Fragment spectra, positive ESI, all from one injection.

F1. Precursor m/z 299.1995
data = [(79.055, 1000, "C6H7+"), (105.070, 984, "C8H9+"), (93.070, 958, "C7H9+"), (107.086, 723, "C8H11+"), (211.148, 716, "C16H19+ (loss of C4H8O2)"), (55.054, 654, "C4H7+"), (133.101, 582, "C10H13+"), (109.028, 580, "C6H5O2+"), (169.102, 577, "C13H13+"), (196.125, 525, "C15H16+•"), (91.055, 517, "C7H7+"), (119.085, 471, "C9H11+"), (145.101, 443, "C11H13+"), (69.070, 427, "C5H9+"), (183.117, 417, "C14H15+"), (189.091, 414, "C12H13O2+"), (143.085, 406, "C11H11+"), (155.085, 395, "C12H11+")]
Annotation: The ion is C20H27O2+. Retention 353 s.

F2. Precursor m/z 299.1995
data = [(183.116, 1000, "C14H15+"), (107.049, 812, "C7H7O+"), (143.084, 753), (105.069, 732, "C8H9+"), (169.101, 700, "C13H13+"), (155.086, 694, "C12H11+"), (83.048, 692), (133.099, 671), (157.101, 652, "C12H13+"), (177.054, 647), (79.054, 617, "C6H7+"), (91.054, 610, "C7H7+"), (131.085, 599, "C10H11+"), (211.147, 583), (109.028, 574, "C6H5O2+"), (69.070, 561, "C5H9+"), (129.069, 529), (196.125, 522, "C15H16+•")]
Annotation: The ion is C20H27O2+. Retention 345 s.

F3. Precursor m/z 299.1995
data = [(105.069, 1000, "C8H9+"), (79.054, 945, "C6H7+"), (133.101, 667, "C10H13+"), (173.094, 639), (211.147, 525, "C16H19+ (loss of C4H8O2)"), (109.028, 505, "C6H5O2+"), (107.084, 452), (69.070, 435, "C5H9+"), (129.069, 415, "C10H9+"), (157.099, 365), (211.112, 365, "C15H15O+ (loss of C5H12O)"), (119.085, 356, "C9H11+"), (93.070, 335, "C7H9+"), (107.050, 328, "C7H7O+"), (91.054, 326, "C7H7+"), (181.101, 312, "C14H13+"), (69.033, 297, "C4H5O+"), (183.116, 297, "C14H15+")]
Annotation: The ion is C20H27O2+. Retention 346 s.

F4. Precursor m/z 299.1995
data = [(133.101, 1000, "C10H13+"), (169.101, 735, "C13H13+"), (105.070, 640, "C8H9+"), (211.148, 599, "C16H19+ (loss of C4H8O2)"), (109.028, 595, "C6H5O2+"), (253.158, 519, "C18H21O+ (loss of C2H6O)"), (91.054, 507, "C7H7+"), (93.072, 436), (177.055, 412), (81.070, 379, "C6H9+"), (131.086, 336, "C10H11+"), (187.111, 336, "C13H15O+"), (185.132, 334, "C14H17+"), (79.054, 330, "C6H7+"), (145.102, 329, "C11H13+"), (77.039, 316, "C6H5+"), (55.055, 314, "C4H7+"), (119.085, 283)]
Annotation: The ion is C20H27O2+. Retention 351 s.

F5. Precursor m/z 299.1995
data = [(105.070, 1000, "C8H9+"), (211.148, 826, "C16H19+ (loss of C4H8O2)"), (169.101, 747, "C13H13+"), (109.029, 744, "C6H5O2+"), (195.118, 698, "C15H15+"), (79.054, 650, "C6H7+"), (55.054, 637, "C4H7+"), (161.096, 634, "C11H13O+"), (133.100, 633), (93.071, 625, "C7H9+"), (185.133, 611, "C14H17+"), (129.069, 610, "C10H9+"), (81.069, 491, "C6H9+"), (69.071, 486, "C5H9+"), (183.117, 479, "C14H15+"), (119.085, 465, "C9H11+"), (121.065, 449, "C8H9O+"), (123.081, 444, "C8H11O+")]
Annotation: The ion is C20H27O2+. Retention 349 s.

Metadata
Species: Sandwithia guyanensis
Mass spectrometer: 6520 Quadrupole Time-of-Flight LC/MS
Preparation in this study: Bark extract fractionated chromatographically; fractions analysed by LC-MS/MS in positive mode on an Agilent 6520 QTOF.
Fraction: F13
Material: bark
Project: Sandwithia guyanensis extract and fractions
Tags: Sandwithia, Euphorbiaceae
